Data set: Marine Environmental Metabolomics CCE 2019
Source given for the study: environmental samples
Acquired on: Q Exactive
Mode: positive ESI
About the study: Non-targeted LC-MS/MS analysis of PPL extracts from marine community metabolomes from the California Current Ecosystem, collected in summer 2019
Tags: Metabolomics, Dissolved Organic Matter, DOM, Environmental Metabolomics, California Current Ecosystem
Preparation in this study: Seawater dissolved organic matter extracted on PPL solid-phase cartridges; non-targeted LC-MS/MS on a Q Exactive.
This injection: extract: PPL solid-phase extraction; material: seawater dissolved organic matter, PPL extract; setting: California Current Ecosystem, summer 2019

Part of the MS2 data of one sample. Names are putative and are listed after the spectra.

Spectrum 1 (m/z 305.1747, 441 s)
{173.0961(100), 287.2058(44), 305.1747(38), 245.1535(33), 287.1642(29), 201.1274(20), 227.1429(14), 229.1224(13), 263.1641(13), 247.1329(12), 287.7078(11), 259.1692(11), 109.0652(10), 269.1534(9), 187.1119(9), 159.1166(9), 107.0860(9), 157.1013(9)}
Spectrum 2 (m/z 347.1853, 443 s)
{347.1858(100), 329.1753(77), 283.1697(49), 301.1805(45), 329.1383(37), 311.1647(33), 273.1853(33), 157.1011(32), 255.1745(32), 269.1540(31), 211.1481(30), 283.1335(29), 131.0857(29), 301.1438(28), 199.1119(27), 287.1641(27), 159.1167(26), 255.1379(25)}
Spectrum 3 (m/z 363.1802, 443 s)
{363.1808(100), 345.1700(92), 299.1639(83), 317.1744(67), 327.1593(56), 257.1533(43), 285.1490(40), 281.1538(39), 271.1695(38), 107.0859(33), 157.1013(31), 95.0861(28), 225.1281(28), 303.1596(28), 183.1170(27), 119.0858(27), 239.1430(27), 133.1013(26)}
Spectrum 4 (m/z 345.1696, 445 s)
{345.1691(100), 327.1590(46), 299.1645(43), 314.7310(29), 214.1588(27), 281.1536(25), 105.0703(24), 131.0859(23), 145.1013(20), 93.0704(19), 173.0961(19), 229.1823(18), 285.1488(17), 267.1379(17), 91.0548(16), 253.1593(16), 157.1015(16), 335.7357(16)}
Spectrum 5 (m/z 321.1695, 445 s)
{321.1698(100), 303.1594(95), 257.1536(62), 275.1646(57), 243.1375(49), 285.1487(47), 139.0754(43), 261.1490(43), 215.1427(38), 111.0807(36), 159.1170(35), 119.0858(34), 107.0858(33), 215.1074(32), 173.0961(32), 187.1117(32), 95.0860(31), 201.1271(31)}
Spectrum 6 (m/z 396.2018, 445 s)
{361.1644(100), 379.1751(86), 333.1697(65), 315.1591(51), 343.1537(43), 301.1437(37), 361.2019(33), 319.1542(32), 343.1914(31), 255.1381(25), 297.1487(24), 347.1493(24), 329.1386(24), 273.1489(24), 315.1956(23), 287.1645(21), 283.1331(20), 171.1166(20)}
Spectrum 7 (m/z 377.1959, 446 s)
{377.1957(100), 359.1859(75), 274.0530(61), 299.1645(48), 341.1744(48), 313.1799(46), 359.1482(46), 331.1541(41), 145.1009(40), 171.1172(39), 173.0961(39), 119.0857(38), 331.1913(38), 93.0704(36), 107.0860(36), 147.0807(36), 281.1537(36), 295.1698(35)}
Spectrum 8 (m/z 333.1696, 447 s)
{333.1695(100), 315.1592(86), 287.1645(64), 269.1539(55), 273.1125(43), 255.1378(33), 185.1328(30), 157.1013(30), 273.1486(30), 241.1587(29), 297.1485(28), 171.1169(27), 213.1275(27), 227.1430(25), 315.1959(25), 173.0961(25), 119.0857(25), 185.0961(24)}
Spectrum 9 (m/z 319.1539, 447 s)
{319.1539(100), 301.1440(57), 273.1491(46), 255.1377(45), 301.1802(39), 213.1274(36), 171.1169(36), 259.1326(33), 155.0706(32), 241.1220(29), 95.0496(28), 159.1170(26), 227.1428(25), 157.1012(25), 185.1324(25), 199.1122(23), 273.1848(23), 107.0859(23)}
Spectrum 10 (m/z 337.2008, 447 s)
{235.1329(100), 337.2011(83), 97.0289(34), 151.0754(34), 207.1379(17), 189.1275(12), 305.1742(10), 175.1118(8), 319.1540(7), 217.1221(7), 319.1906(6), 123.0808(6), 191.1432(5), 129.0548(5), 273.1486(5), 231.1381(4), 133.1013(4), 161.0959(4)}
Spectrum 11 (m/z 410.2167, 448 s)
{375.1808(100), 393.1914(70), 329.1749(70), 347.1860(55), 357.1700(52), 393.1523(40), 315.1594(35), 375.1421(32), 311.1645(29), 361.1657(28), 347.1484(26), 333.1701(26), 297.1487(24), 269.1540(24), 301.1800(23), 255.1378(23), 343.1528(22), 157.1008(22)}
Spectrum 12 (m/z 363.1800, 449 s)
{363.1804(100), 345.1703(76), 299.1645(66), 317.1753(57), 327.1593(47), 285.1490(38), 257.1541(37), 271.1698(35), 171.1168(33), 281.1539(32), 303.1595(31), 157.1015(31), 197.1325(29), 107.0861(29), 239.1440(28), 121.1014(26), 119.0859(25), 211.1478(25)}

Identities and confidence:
1 (305.1747): Composition C18H25O4+; not identified further. (p = 0.99).
Annotated peaks: 107.0860 C8H11+ | 109.0652 C7H9O+ | 157.1013 C12H13+ | 159.1166 C12H15+ | 173.0961 C12H13O+ | 187.1119 C13H15O+ | 201.1274 C14H17O+ | 227.1429 C16H19O+ | 229.1224 C15H17O2+ | 245.1535 C16H21O2+ | 247.1329 C15H19O3+ | 259.1692 C17H23O2+ | 263.1641 C16H23O3+ | 287.1642 C18H23O3+ | 305.1747 C18H25O4+ (precursor)
2 (347.1853): Composition C20H27O5+; not identified further. (p = 1.00).
Annotated peaks: 131.0857 C10H11+ | 157.1011 C12H13+ | 159.1167 C12H15+ | 199.1119 C14H15O+ | 211.1481 C16H19+ | 255.1379 C17H19O2+ | 255.1745 C18H23O+ | 269.1540 C18H21O2+ | 273.1853 C18H25O2+ | 283.1335 C18H19O3+ | 283.1697 C19H23O2+ | 287.1641 C18H23O3+ | 301.1438 C18H21O4+ | 301.1805 C19H25O3+ | 311.1647 C20H23O3+ | 329.1753 C20H25O4+ | 347.1858 C20H27O5+ (precursor)
3 (363.1802): Likely formula C20H26O6 ([M+H]+, ion C20H27O6+).
Annotated peaks: 95.0861 C7H11+ | 107.0859 C8H11+ | 119.0858 C9H11+ | 157.1013 C12H13+ | 183.1170 C14H15+ | 225.1281 C16H17O+ | 239.1430 C17H19O+ | 271.1695 C18H23O2+ | 281.1538 C19H21O2+ | 285.1490 C18H21O3+ | 303.1596 C18H23O4+ | 327.1593 C20H23O4+ | 345.1700 C20H25O5+ | 363.1808 C20H27O6+ (precursor)
4 (345.1696): Composition C20H25O5+; not identified further. (p = 0.99).
Annotated peaks: 91.0548 C7H7+ | 93.0704 C7H9+ | 105.0703 C8H9+ | 131.0859 C10H11+ | 157.1015 C12H13+ | 173.0961 C12H13O+ | 253.1593 C18H21O+ | 267.1379 C18H19O2+ | 281.1536 C19H21O2+ | 285.1488 C18H21O3+ | 299.1645 C19H23O3+ | 327.1590 C20H23O4+ | 345.1691 C20H25O5+ (precursor)
5 (321.1695): Composition C18H25O5+; not identified further. (p = 1.00).
Annotated peaks: 95.0860 C7H11+ | 107.0858 C8H11+ | 111.0807 C7H11O+ | 119.0858 C9H11+ | 139.0754 C8H11O2+ | 159.1170 C12H15+ | 173.0961 C12H13O+ | 187.1117 C13H15O+ | 201.1271 C14H17O+ | 215.1074 C14H15O2+ | 215.1427 C15H19O+ | 257.1536 C17H21O2+ | 261.1490 C16H21O3+ | 275.1646 C17H23O3+ | 285.1487 C18H21O3+ | 303.1594 C18H23O4+ | 321.1698 C18H25O5+ (precursor)
6 (396.2018): Likely formula C20H26O7 ([M+NH4]+, ion C20H30NO7+). (p = 0.99).
Annotated peaks: 171.1166 C13H15+ | 255.1381 C17H19O2+ | 273.1489 C17H21O3+ | 283.1331 C18H19O3+ | 287.1645 C18H23O3+ | 297.1487 C19H21O3+ | 301.1437 C18H21O4+ | 315.1591 C19H23O4+ | 319.1542 C18H23O5+ | 329.1386 C19H21O5+ | 333.1697 C19H25O5+ | 347.1493 C19H23O6+ | 361.1644 C20H25O6+ | 379.1751 C20H27O7+
7 (377.1959): Likely formula C21H28O6 ([M+H]+, ion C21H29O6+). Likely class: Prenol lipids.
Annotated peaks: 93.0704 C7H9+ | 107.0860 C8H11+ | 119.0857 C9H11+ | 147.0807 C10H11O+ | 171.1172 C13H15+ | 173.0961 C12H13O+ | 281.1537 C19H21O2+ | 295.1698 C20H23O2+ | 299.1645 C19H23O3+ | 313.1799 C20H25O3+ | 331.1541 C19H23O5+ | 331.1913 C20H27O4+ | 359.1859 C21H27O5+ | 377.1957 C21H29O6+ (precursor)
8 (333.1696): Composition C19H25O5+; not identified further. (p = 1.00).
Annotated peaks: 119.0857 C9H11+ | 157.1013 C12H13+ | 171.1169 C13H15+ | 173.0961 C12H13O+ | 185.0961 C13H13O+ | 185.1328 C14H17+ | 213.1275 C15H17O+ | 227.1430 C16H19O+ | 241.1587 C17H21O+ | 255.1378 C17H19O2+ | 269.1539 C18H21O2+ | 273.1125 C16H17O4+ | 273.1486 C17H21O3+ | 287.1645 C18H23O3+ | 297.1485 C19H21O3+ | 315.1592 C19H23O4+ | 333.1695 C19H25O5+ (precursor)
9 (319.1539): Composition C18H23O5+; not identified further. (p = 1.00).
Annotated peaks: 95.0496 C6H7O+ | 107.0859 C8H11+ | 155.0706 C8H11O3+ | 157.1012 C12H13+ | 159.1170 C12H15+ | 171.1169 C13H15+ | 185.1324 C14H17+ | 199.1122 C14H15O+ | 213.1274 C15H17O+ | 227.1428 C16H19O+ | 241.1220 C16H17O2+ | 273.1491 C17H21O3+ | 301.1440 C18H21O4+ | 319.1539 C18H23O5+ (precursor)
10 (337.2008): Composition C19H29O5+; not identified further. (p = 1.00).
Annotated peaks: 97.0289 C5H5O2+ | 123.0808 C8H11O+ | 129.0548 C6H9O3+ | 151.0754 C9H11O2+ | 161.0959 C11H13O+ | 175.1118 C12H15O+ | 189.1275 C13H17O+ | 191.1432 C13H19O+ | 207.1379 C13H19O2+ | 217.1221 C14H17O2+ | 231.1381 C15H19O2+ | 235.1329 C14H19O3+ | 273.1486 C17H21O3+ | 319.1906 C19H27O4+ | 337.2011 C19H29O5+ (precursor)
11 (410.2167): Likely formula C21H28O7 ([M+NH4]+, ion C21H32NO7+).
Annotated peaks: 157.1008 C12H13+ | 269.1540 C18H21O2+ | 297.1487 C19H21O3+ | 301.1800 C19H25O3+ | 311.1645 C20H23O3+ | 315.1594 C19H23O4+ | 329.1749 C20H25O4+ | 333.1701 C19H25O5+ | 347.1860 C20H27O5+ | 357.1700 C21H25O5+ | 361.1657 C20H25O6+ | 375.1808 C21H27O6+ | 393.1914 C21H29O7+
12 (363.1800): Composition C20H27O6+; not identified further.
Annotated peaks: 107.0861 C8H11+ | 119.0859 C9H11+ | 121.1014 C9H13+ | 157.1015 C12H13+ | 171.1168 C13H15+ | 197.1325 C15H17+ | 211.1478 C16H19+ | 239.1440 C17H19O+ | 257.1541 C17H21O2+ | 271.1698 C18H23O2+ | 281.1539 C19H21O2+ | 285.1490 C18H21O3+ | 299.1645 C19H23O3+ | 303.1595 C18H23O4+ | 317.1753 C19H25O4+ | 327.1593 C20H23O4+ | 345.1703 C20H25O5+ | 363.1804 C20H27O6+ (precursor)
